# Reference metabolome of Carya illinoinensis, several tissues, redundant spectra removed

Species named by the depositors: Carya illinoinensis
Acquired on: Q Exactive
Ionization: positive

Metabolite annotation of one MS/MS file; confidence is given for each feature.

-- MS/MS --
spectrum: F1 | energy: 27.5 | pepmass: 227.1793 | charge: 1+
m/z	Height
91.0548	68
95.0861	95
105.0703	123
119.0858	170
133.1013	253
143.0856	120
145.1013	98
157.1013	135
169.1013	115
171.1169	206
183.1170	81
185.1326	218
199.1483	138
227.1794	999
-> Ion formula C17H23+; adduct and structure open.
Fragment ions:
  91.0548 C7H7+
  95.0861 C7H11+
  105.0703 C8H9+
  119.0858 C9H11+
  133.1013 C10H13+ (C7H10 lost)
  143.0856 C11H11+ (C6H12 lost)
  145.1013 C11H13+ (C6H10 lost)
  157.1013 C12H13+ (C5H10 lost)
  169.1013 C13H13+ (C4H10 lost)
  171.1169 C13H15+ (C4H8 lost)
  183.1170 C14H15+ (C3H8 lost)
  185.1326 C14H17+ (C3H6 lost)
  199.1483 C15H19+ (C2H4 lost)
  227.1794 C17H23+ precursor

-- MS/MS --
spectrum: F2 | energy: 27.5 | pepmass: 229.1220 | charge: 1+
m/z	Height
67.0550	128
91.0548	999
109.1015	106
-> Ion C15H17O2+, likely [M+H]+ of C15H16O2; structure open.
Fragment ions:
  67.0550 C5H7+
  91.0548 C7H7+
  109.1015 C8H13+
Structure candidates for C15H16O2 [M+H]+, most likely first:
  1-ethoxy-4-phenylmethoxybenzene, CCOc1ccc(OCc2ccccc2)cc1, p=0.11
  2-(4-phenylmethoxyphenyl)ethanol, OCCc1ccc(OCc2ccccc2)cc1, p=0.06
  Bis(benzyloxy)methane, c1ccc(COCOCc2ccccc2)cc1, p=0.03
  none of these, p=0.80

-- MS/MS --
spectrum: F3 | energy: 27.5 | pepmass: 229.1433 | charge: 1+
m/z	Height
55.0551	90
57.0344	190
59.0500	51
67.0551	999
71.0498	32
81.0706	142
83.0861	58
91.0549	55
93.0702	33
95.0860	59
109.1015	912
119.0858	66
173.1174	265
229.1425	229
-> Ion C12H21O4+, likely [M+H]+ of C12H20O4; structure open.
Fragment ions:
  55.0551 C4H7+
  57.0344 C3H5O+
  59.0500 C3H7O+
  67.0551 C5H7+
  81.0706 C6H9+
  83.0861 C6H11+
  91.0549 C7H7+
  95.0860 C7H11+
  109.1015 C8H13+
  119.0858 C9H11+
  173.1174 C9H17O3+ (C3H4O lost)
  229.1425 C12H21O4+ precursor
